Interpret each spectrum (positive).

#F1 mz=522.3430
81.0340:26 81.0705:40[C6H9+] 82.0657:23 93.0705:59[C7H9+] 95.0498:23 105.0703:24 107.0861:22 109.0652:29[C7H9O+] 110.0968:663[C7H12N+] 133.1015:21 135.0809:21 154.1232:20 430.3332:27[C27H44NO3+ (C2H4O4 lost)] 448.3425:105[C27H46NO4+ (C2H2O3 lost)] 486.3220:113[C29H44NO5+ (2 H2O lost)] 487.1963:26 504.3320:470[C29H46NO6+ (H2O lost)] 522.3433:999[C29H48NO7+ precursor]
Which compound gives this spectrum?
Composition C29H48NO7+; not identified further. Confidence 1.00. RT 391 s.

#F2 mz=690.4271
81.0704:70[C6H9+] 87.0447:141[C4H7O2+] 89.0603:787[C4H9O2+] 97.1018:34 99.0446:999[C5H7O2+] 99.0810:113[C6H11O+] 117.0553:56[C5H9O3+] 125.0967:41[C8H13O+] 133.0861:510[C6H13O3+] 143.0707:27 143.1072:47[C8H15O2+] 177.1123:128[C8H17O4+] 215.1279:674[C11H19O4+] 259.1538:143[C13H23O5+] 303.1806:89[C15H27O6+] 347.2073:43[C17H31O7+] 391.2336:32 435.2595:35
What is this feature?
Ion C31H64NO15+, likely [M+NH4]+ of C31H60O15; structure open. Confidence 0.96. RT 402 s.
Possible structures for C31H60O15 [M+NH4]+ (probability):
  C#CCOCCOCCOCCOCCOCCOCCOCCOCCOCCOCCOCCOCCOCCOCCO (0.19)
  C=CC(=O)OCCOCCOCCOCCOCCOCCOCCOCCOCCOCCOCCOCCOCCOCC (0.06)
  other (0.75)

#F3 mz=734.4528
81.0706:78[C6H9+] 87.0447:145[C4H7O2+] 89.0603:692[C4H9O2+] 99.0446:999[C5H7O2+] 99.0810:128[C6H11O+] 117.0549:56[C5H9O3+] 125.0963:37 131.0708:32 133.0861:498[C6H13O3+] 143.0704:47[C7H11O3+] 143.1068:62[C8H15O2+] 177.1121:96[C8H17O4+] 187.1334:47[C10H19O3+] 215.1281:309[C11H19O4+] 259.1545:35 303.1806:45[C15H27O6+] 391.2296:24 717.4280:24
Annotation?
Ion C33H68NO16+, likely [M+NH4]+ of C33H64O16; structure open. Confidence 0.96. RT 409 s.

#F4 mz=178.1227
81.0705:151[C6H9+ (C5H7NO lost)] 83.0861:29 86.0607:30 95.0497:38 95.0861:49[C7H11+ (C4H5NO lost)] 97.1017:34 100.0762:27 105.0340:999[C7H5O+ (C4H11N lost)] 119.0495:239[C8H7O+ (C3H9N lost)] 178.1227:971[C11H16NO+ precursor]
Best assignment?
Composition C11H16NO+; not identified further. Confidence 1.00. RT 408 s.

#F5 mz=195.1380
81.0705:92[C6H9+] 85.0654:110[C5H9O+] 93.0704:250[C7H9+] 95.0860:98[C7H11+] 107.0859:322[C8H11+ (C4H8O2 lost)] 109.1016:170[C8H13+ (C4H6O2 lost)] 111.0808:148[C7H11O+ (C5H8O lost)] 119.0858:239[C9H11+ (C3H8O2 lost)] 121.1014:764[C9H13+ (C3H6O2 lost)] 135.1169:355[C10H15+ (C2H4O2 lost)] 137.0962:999[C9H13O+ (C3H6O lost)] 149.0962:96[C10H13O+ (C2H6O lost)] 149.1326:278[C11H17+ (CH2O2 lost)] 153.0910:143[C9H13O2+ (C3H6 lost)] 159.1169:146[C12H15+ (2 H2O lost)] 177.0913:99 177.1274:370[C12H17O+ (H2O lost)] 195.1381:412[C12H19O2+ precursor]
Identity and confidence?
Composition C12H19O2+; not identified further. May be an in-source fragment. Confidence 1.00. RT 393 s.

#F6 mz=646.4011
81.0705:86[C6H9+] 87.0447:106[C4H7O2+] 89.0603:639[C4H9O2+] 97.1014:41[C7H13+] 99.0446:999[C5H7O2+] 99.0810:148[C6H11O+] 117.0548:72[C5H9O3+] 133.0861:448[C6H13O3+] 143.1069:72[C8H15O2+] 161.0808:31 177.1123:98[C8H17O4+] 187.1331:40[C10H19O3+] 215.1279:646[C11H19O4+] 259.1534:97 303.1803:83[C15H27O6+] 347.2069:40[C17H31O7+] 391.2315:32 629.3707:35
What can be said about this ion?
Ion C29H60NO14+, likely [M+NH4]+ of C29H56O14; structure open. Class: Carboxylic acids and derivatives. Confidence 0.96. RT 401 s.
Possible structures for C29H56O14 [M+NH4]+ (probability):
  C#CCOCCOCCOCCOCCOCCOCCOCCOCCOCCOCCOCCOCCOCCO (0.21)
  other (0.79)

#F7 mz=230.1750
81.0705:85[C6H9+] 83.0862:99[C6H11+] 93.0705:78[C7H9+] 107.0860:86[C8H11+] 109.1015:67[C8H13+] 111.0808:71[C7H11O+] 121.1014:159[C9H13+] 135.1170:65[C10H15+ (C2H9NO3 lost)] 137.0962:167[C9H13O+ (C3H11NO2 lost)] 149.1326:365[C11H17+ (CH7NO3 lost)] 159.1169:75[C12H15+ (H9NO3 lost)] 166.1591:338[C11H20N+ (CH2O2 + H2O lost)] 167.1431:108[C11H19O+ (CH5NO2 lost)] 177.1275:191[C12H17O+ (2 H2O + NH3 lost)] 194.1541:108[C12H20NO+ (2 H2O lost)] 195.1381:403[C12H19O2+ (H2O + NH3 lost)] 212.1646:999[C12H22NO2+ (H2O lost)] 213.1486:65[C12H21O3+ (NH3 lost)]
What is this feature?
Ion C12H24NO3+, likely [M+H]+ of C12H23NO3; structure open. Class: Fatty Acyls. Confidence 0.97. RT 393 s.
Possible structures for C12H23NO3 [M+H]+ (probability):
  12-amino-12-oxododecanoic acid, NC(=O)CCCCCCCCCCC(=O)O (in silico) (0.21)
  other (0.79)

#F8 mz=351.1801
93.0704:223[C7H9+] 107.0860:240[C8H11+] 109.0652:220[C7H9O+] 119.0858:242[C9H11+] 121.1015:222[C9H13+] 123.0806:211[C8H11O+] 133.1013:236[C10H13+] 135.0802:212[C9H11O+] 145.1013:237[C11H13+] 159.1169:228[C12H15+] 171.1167:211[C13H15+] 185.1325:215[C14H17+] 259.1699:210[C17H23O2+ (C2H4O4 lost)] 269.1540:228[C18H21O2+ (CH6O4 lost)] 287.1644:460[C18H23O3+ (CH2O2 + H2O lost)] 315.1595:356[C19H23O4+ (2 H2O lost)] 333.1702:471[C19H25O5+ (H2O lost)] 351.1794:999[C19H27O6+ precursor]
Identity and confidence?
Ion C19H27O6+, likely [M+H]+ of C19H26O6; structure open. Confidence 0.89. RT 394 s.

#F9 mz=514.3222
81.0705:130[C6H9+] 87.0446:123[C4H7O2+] 89.0603:560[C4H9O2+] 99.0446:999[C5H7O2+] 99.0810:217[C6H11O+] 117.0548:86[C5H9O3+] 133.0861:474[C6H13O3+] 143.0705:34 143.1069:83[C8H15O2+] 161.0814:47[C7H13O4+] 177.1124:73[C8H17O4+] 187.1338:43[C10H19O3+] 215.1283:42[C11H19O4+] 231.1592:56[C12H23O4+] 259.1552:40[C13H23O5+] 303.1804:118 347.2073:64 497.2973:94[C23H45O11+ (NH3 lost)]
Which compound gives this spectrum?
Ion C23H48NO11+, likely [M+NH4]+ of C23H44O11; structure open. Confidence 0.95. RT 379 s.

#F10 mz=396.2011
107.0858:176[C8H11+] 229.1226:158[C15H17O2+] 255.1372:204 269.1537:296[C18H21O2+] 271.1692:185[C18H23O2+] 273.1493:164[C17H21O3+] 287.1644:174[C18H23O3+] 297.1488:303[C19H21O3+ (CH9NO4 lost)] 301.1428:199 315.1590:544[C19H23O4+ (CH7NO3 lost)] 319.1544:276[C18H23O5+ (C2H7NO2 lost)] 333.1699:501[C19H25O5+ (CH5NO2 lost)] 343.1539:473[C20H23O5+ (2 H2O + NH3 lost)] 343.1916:219 361.1646:999[C20H25O6+ (H2O + NH3 lost)] 361.2018:211 379.1751:739[C20H27O7+ (NH3 lost)] 396.2043:190[C20H30NO7+ precursor]
What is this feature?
Ion C20H30NO7+, likely [M+NH4]+ of C20H26O7; structure open. Confidence 0.96. RT 397 s.

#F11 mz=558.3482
81.0705:105[C6H9+] 87.0447:99[C4H7O2+] 89.0603:663[C4H9O2+] 99.0446:999[C5H7O2+] 99.0810:215[C6H11O+] 117.0550:89[C5H9O3+] 131.0703:39 133.0861:475[C6H13O3+] 143.0703:36 143.1067:70[C8H15O2+] 161.0813:35 177.1125:83[C8H17O4+] 187.1328:37 252.1567:37 259.1546:44[C13H23O5+] 303.1806:89[C15H27O6+] 347.2082:55 541.3214:82
What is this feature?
Ion C25H52NO12+, likely [M+NH4]+ of C25H48O12; structure open. Confidence 0.99. RT 385 s.

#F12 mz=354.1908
75.0448:241[C3H7O2+] 85.0290:325[C4H5O2+] 99.0446:695[C5H7O2+] 101.0602:457[C5H9O2+] 111.0446:257[C6H7O2+] 125.0601:218[C7H9O2+] 143.0706:248[C7H11O3+] 163.1329:282[C8H19O3+] 245.1538:233[C16H21O2+] 255.1379:231[C17H19O2+ (CH9NO4 lost)] 273.1487:550[C17H21O3+ (CH7NO3 lost)] 291.1595:527[C17H23O4+ (CH5NO2 lost)] 301.1436:473[C18H21O4+ (2 H2O + NH3 lost)] 301.1797:272 319.1543:999[C18H23O5+ (H2O + NH3 lost)] 319.1908:303 337.1647:817[C18H25O6+ (NH3 lost)] 354.1930:190[C18H28NO6+ precursor]
Best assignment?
Ion C18H28NO6+, likely [M+NH4]+ of C18H24O6; structure open. Confidence 0.97. RT 382 s.

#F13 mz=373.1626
93.0703:28[C7H9+] 95.0496:22[C6H7O+] 95.0860:30[C7H11+] 105.0703:24[C8H9+] 107.0860:28[C8H11+] 109.0649:28[C7H9O+] 119.0859:24[C9H11+] 133.1014:25[C10H13+] 135.0807:22[C9H11O+] 143.0853:20[C11H11+] 145.1011:23[C11H13+] 157.1010:20[C12H13+] 201.1402:31 327.1583:25[C18H24NaO4+ (CH2O2 lost)] 341.1362:68[C18H22NaO5+ (CH4O lost)] 355.1516:110[C19H24NaO5+ (H2O lost)] 355.1904:35 373.1620:999[C19H26NaO6+ precursor]
Annotation?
Ion C19H26NaO6+, likely [M+Na]+ of C19H26O6; structure open. Confidence 0.93. RT 406 s.

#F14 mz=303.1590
107.0496:135[C7H7O+] 109.0651:137[C7H9O+] 111.0806:150[C7H11O+] 119.0857:136[C9H11+] 131.0494:200[C9H7O+] 133.0651:135[C9H9O+] 145.1014:156[C11H13+] 157.1012:149[C12H13+] 159.0806:135[C11H11O+] 173.0598:250[C11H9O2+] 197.1328:147[C15H17+] 205.0853:158 211.1483:140[C16H19+ (C2H4O4 lost)] 243.1382:232[C16H19O2+ (C2H4O2 lost)] 257.1539:259[C17H21O2+ (CH2O2 lost)] 271.1329:206[C17H19O3+ (CH4O lost)] 285.1491:267[C18H21O3+ (H2O lost)] 303.1588:999[C18H23O4+ precursor]
Which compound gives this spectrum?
Composition C18H23O4+; not identified further. Confidence 0.98. RT 395 s.

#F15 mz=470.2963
81.0706:59[C6H9+] 87.0448:50[C4H7O2+] 89.0603:209[C4H9O2+] 97.1017:63[C7H13+] 99.0446:356[C5H7O2+] 99.0809:66[C6H11O+] 117.0551:74[C5H9O3+] 125.0964:53[C8H13O+] 133.0861:155[C6H13O3+] 215.1279:999[C11H19O4+] 259.1540:155 303.1810:89 347.2081:34 417.1948:34 435.1605:32 435.2026:34 435.2539:76 453.2668:33
Identity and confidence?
Ion C21H44NO10+, likely [M+NH4]+ of C21H40O10; structure open. Confidence 0.95. RT 378 s.

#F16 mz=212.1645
79.0549:118[C6H7+] 81.0705:377[C6H9+] 83.0862:402[C6H11+] 93.0704:404[C7H9+] 95.0860:165[C7H11+] 97.0652:163[C6H9O+] 100.0762:106[C5H10NO+] 107.0859:294[C8H11+] 109.1016:93[C8H13+] 111.0808:149[C7H11O+] 121.1015:200[C9H13+ (C3H9NO2 lost)] 149.1326:792[C11H17+ (CH5NO2 lost)] 159.1169:174[C12H15+ (2 H2O + NH3 lost)] 166.1591:937[C11H20N+ (CH2O2 lost)] 167.1431:222[C11H19O+ (CH3NO lost)] 184.1696:126[C11H22NO+ (CO lost)] 194.1540:157[C12H20NO+ (H2O lost)] 212.1645:999[C12H22NO2+ precursor]
Annotation?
Composition C12H22NO2+; not identified further. Confidence 1.00. RT 395 s.

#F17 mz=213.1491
83.0862:100[C6H11+] 93.0705:140[C7H9+] 95.0861:107[C7H11+] 107.0860:226[C8H11+] 109.1016:369[C8H13+] 111.0808:198[C7H11O+] 119.0858:186[C9H11+ (C3H10O3 lost)] 121.1015:618[C9H13+ (C3H8O3 lost)] 135.1170:230[C10H15+ (C2H6O3 lost)] 137.0962:999[C9H13O+ (C3H8O2 lost)] 139.0027:310 149.1326:455[C11H17+ (CH2O2 + H2O lost)] 153.1275:87[C10H17O+ (C2H4O2 lost)] 157.0133:132 159.1169:109[C12H15+ (3 H2O lost)] 177.1275:451[C12H17O+ (2 H2O lost)] 195.1381:481[C12H19O2+ (H2O lost)] 213.1464:217
What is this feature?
Ion C12H21O3+, likely [M+H]+ of C12H20O3; structure open. Confidence 0.93. RT 396 s.

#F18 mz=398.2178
131.0705:743[C6H11O3+] 261.1129:163 271.1685:239 289.1436:208[C17H21O4+] 299.1642:380[C19H23O3+ (CH9NO4 lost)] 303.1588:210 317.1384:384[C18H21O5+ (C2H11NO2 lost)] 317.1750:610[C19H25O4+ (CH7NO3 lost)] 321.1699:251[C18H25O5+ (C2H7NO2 lost)] 327.1588:210 335.1482:300 335.1862:174[C19H27O5+ (CH5NO2 lost)] 345.1326:213 345.1700:950[C20H25O5+ (2 H2O + NH3 lost)] 363.1425:543 363.1807:999[C20H27O6+ (H2O + NH3 lost)] 381.1472:323 381.1960:467
What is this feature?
Ion C20H32NO7+, likely [M+NH4]+ of C20H28O7; structure open. Confidence 0.95. RT 380 s.

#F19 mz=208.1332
84.9603:41 100.0762:102[C5H10NO+] 135.0442:968[C8H7O2+ (C4H11N lost)] 208.1333:999[C12H18NO2+ precursor]
Which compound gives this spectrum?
Composition C12H18NO2+; not identified further. Class: Benzene and substituted derivatives. Confidence 1.00. RT 386 s.

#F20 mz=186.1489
79.0548:46[C6H7+] 81.0705:999[C6H9+] 83.0861:50[C6H11+] 85.0654:268[C5H9O+] 91.0548:119[C7H7+ (C3H13NO2 lost)] 93.0704:28 95.0860:42[C7H11+ (C3H9NO2 lost)] 97.1016:26 105.0703:39 107.0859:70[C8H11+ (C2H9NO2 lost)] 109.1015:133[C8H13+ (C2H7NO2 lost)] 123.1171:311[C9H15+ (CH5NO2 lost)] 126.0551:33 133.1013:263[C10H13+ (2 H2O + NH3 lost)] 151.1118:168[C10H15O+ (H2O + NH3 lost)] 169.1223:121[C10H17O2+ (NH3 lost)] 186.1493:42[C10H20NO2+ precursor]
What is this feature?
Composition C10H20NO2+; not identified further. Confidence 1.00. RT 394 s.

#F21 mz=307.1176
217.0495:999[C12H9O4+ (C4H10O2 lost)] 289.1068:349 307.1176:136[C16H19O6+ precursor]
Annotation?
Ion C16H19O6+, likely [M+H]+ of C16H18O6; structure open. Confidence 0.94. RT 387 s.

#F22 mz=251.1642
83.0497:194[C5H7O+] 99.0445:461[C5H7O2+] 105.0703:234[C8H9+] 107.0858:322[C8H11+] 109.1015:366[C8H13+] 119.0858:192[C9H11+] 131.0856:271[C10H11+] 133.1013:360[C10H13+] 145.1012:260[C11H13+] 147.1168:209[C11H15+] 149.0962:287[C10H13O+] 173.1326:348[C13H17+ (C2H6O3 lost)] 175.1117:239[C12H15O+ (C3H8O2 lost)] 189.1275:230[C13H17O+ (C2H6O2 lost)] 191.1430:391[C13H19O+ (C2H4O2 lost)] 233.1180:225 233.1534:999[C15H21O2+ (H2O lost)] 251.1641:427[C15H23O3+ precursor]
Which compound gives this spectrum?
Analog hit: 5-hydroxyculmorin | CC1(C)C(O)CCC2(C)C3C(O)CC2(C)C(O)C31 | [M+H-H2O]+ | delta +13.9793 | +O -H2. 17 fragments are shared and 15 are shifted. That gives C15H23O3+. The link is tentative. RT 411 s.

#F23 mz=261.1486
95.0861:101[C7H11+] 119.0858:60[C9H11+] 131.0493:416[C9H7O+] 137.0595:60[C8H9O2+] 137.0962:85[C9H13O+] 145.0650:88[C10H9O+] 145.1014:73[C11H13+] 159.0810:60[C11H11O+] 163.0755:178[C10H11O2+ (C6H10O lost)] 173.0598:576[C11H9O2+ (C5H12O lost)] 185.1173:68[C10H17O3+ (C6H4 lost)] 201.0913:119[C13H13O2+ (C3H8O lost)] 205.0861:299[C12H13O3+ (C4H8 lost)] 215.1063:65[C14H15O2+ (C2H6O lost)] 215.1425:62 243.1005:64 243.1377:156[C16H19O2+ (H2O lost)] 261.1484:999[C16H21O3+ precursor]
What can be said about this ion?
Composition C16H21O3+; not identified further. Confidence 1.00. RT 392 s.

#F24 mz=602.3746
81.0705:89[C6H9+] 87.0447:113[C4H7O2+] 89.0603:662[C4H9O2+] 99.0446:999[C5H7O2+] 99.0809:203[C6H11O+] 117.0550:82[C5H9O3+] 131.0704:29 133.0861:488[C6H13O3+] 143.1070:52[C8H15O2+] 161.0811:32 177.1122:88[C8H17O4+] 187.1334:34 231.1596:28 259.1544:31 303.1802:61[C15H27O6+] 347.2085:38 391.2348:36 585.3506:50[C27H53O13+ (NH3 lost)]
Identity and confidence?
Ion C27H56NO13+, likely [M+NH4]+ of C27H52O13; structure open. Confidence 1.00. RT 390 s.

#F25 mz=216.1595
81.0705:25 83.0861:40 86.0606:23 86.0970:999[C5H12N+] 97.1017:36 107.0859:32 121.1014:24 128.1072:652[C7H14NO+ from *CN(CCCC)C(C)=O] 163.1482:85 170.1176:985[C9H16NO2+ (C2H6O lost)] 174.1489:127[C9H20NO2+ (C2H2O lost)] 181.1587:41 216.1591:23[C11H22NO3+ precursor]
Identity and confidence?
Putatively Ethyl 3-(N-butylacetamido)propionate (C11H21NO3, [M+H]+): CCCCN(CCC(=O)OCC)C(C)=O. Class: Carboxylic acids and derivatives. RT 404 s.

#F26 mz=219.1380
105.0703:184[C8H9+] 119.0858:181[C9H11+] 121.1014:138[C9H13+ (C5H6O2 lost)] 131.0857:234[C10H11+ (C4H8O2 lost)] 133.1014:97[C10H13+ (C4H6O2 lost)] 137.0962:628[C9H13O+ (C5H6O lost)] 145.1013:199[C11H13+ (C3H6O2 lost)] 157.1013:318[C12H13+ (C2H6O2 lost)] 159.0806:211[C11H11O+ (C3H8O lost)] 159.1169:999[C12H15+ (C2H4O2 lost)] 161.0961:209[C11H13O+ (C3H6O lost)] 173.0965:143[C12H13O+ (C2H6O lost)] 173.1326:290[C13H17+ (CH2O2 lost)] 177.0910:166[C11H13O2+ (C3H6 lost)] 183.1169:190[C14H15+ (2 H2O lost)] 201.0909:192 201.1275:258[C14H17O+ (H2O lost)] 219.1375:887[C14H19O2+ precursor]
Which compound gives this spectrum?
Composition C14H19O2+; not identified further. Confidence 1.00. RT 405 s.

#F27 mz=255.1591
81.0705:82[C6H9+] 83.0498:116[C5H7O+] 93.0705:58[C7H9+] 107.0860:83[C8H11+] 109.1016:69[C8H13+] 111.0444:999[C6H7O2+] 119.0859:124[C9H11+] 121.1014:244[C9H13+] 133.1013:75[C10H13+] 135.0806:70[C9H11O+] 135.1170:61[C10H15+] 157.1012:67[C12H13+ (C2H10O4 lost)] 159.1169:167[C12H15+ (C2H8O4 lost)] 173.1325:63[C13H17+ (CH6O4 lost)] 183.1170:73[C14H15+ (H8O4 lost)] 201.1277:64[C14H17O+ (3 H2O lost)] 219.1380:188[C14H19O2+ (2 H2O lost)] 237.1481:73
Identity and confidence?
Ion C14H23O4+, likely [M+H]+ of C14H22O4; structure open. Confidence 0.97. RT 406 s.

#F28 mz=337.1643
95.0497:241[C6H7O+] 99.0446:363[C5H7O2+] 107.0858:341[C8H11+] 109.0651:257[C7H9O+] 119.0859:255[C9H11+] 121.1016:225[C9H13+] 145.1015:250[C11H13+] 159.1166:235[C12H15+] 171.1170:242[C13H15+] 231.1371:296 245.1534:248[C16H21O2+ (C2H4O4 lost)] 255.1377:227[C17H19O2+ (CH6O4 lost)] 273.1494:406[C17H21O3+ (CH2O2 + H2O lost)] 291.1591:354[C17H23O4+ (CH2O2 lost)] 301.1439:281[C18H21O4+ (2 H2O lost)] 319.1541:634[C18H23O5+ (H2O lost)] 319.1910:262 337.1638:999[C18H25O6+ precursor]
Identity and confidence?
Ion C18H25O6+, likely [M+H]+ of C18H24O6; structure open. Confidence 0.87. RT 387 s.

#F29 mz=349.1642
93.0704:129[C7H9+] 107.0859:141[C8H11+] 133.1014:152[C10H13+] 145.1012:130[C11H13+] 157.1012:180[C12H13+] 161.0960:144[C11H13O+] 171.1172:153[C13H15+] 225.1277:124[C16H17O+] 243.1375:166 257.1540:228[C17H21O2+ (C2H4O4 lost)] 267.1381:140[C18H19O2+ (CH6O4 lost)] 285.1489:299[C18H21O3+ (CH2O2 + H2O lost)] 303.1595:206[C18H23O4+ (CH2O2 lost)] 313.1435:213[C19H21O4+ (2 H2O lost)] 313.1803:155 331.1541:344[C19H23O5+ (H2O lost)] 331.1910:192 349.1635:999[C19H25O6+ precursor]
Best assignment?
Composition C19H25O6+; not identified further. Confidence 1.00. RT 378 s.

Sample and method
Source given for the study: environmental samples
MS platform: Q Exactive
Study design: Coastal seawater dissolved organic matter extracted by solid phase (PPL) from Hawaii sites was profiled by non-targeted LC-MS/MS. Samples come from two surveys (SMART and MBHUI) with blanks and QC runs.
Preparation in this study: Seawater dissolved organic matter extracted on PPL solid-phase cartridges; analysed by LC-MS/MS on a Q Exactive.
Extract: PPL solid phase extraction
Material: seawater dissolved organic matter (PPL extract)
Setting: coastal survey (SMART)
Study: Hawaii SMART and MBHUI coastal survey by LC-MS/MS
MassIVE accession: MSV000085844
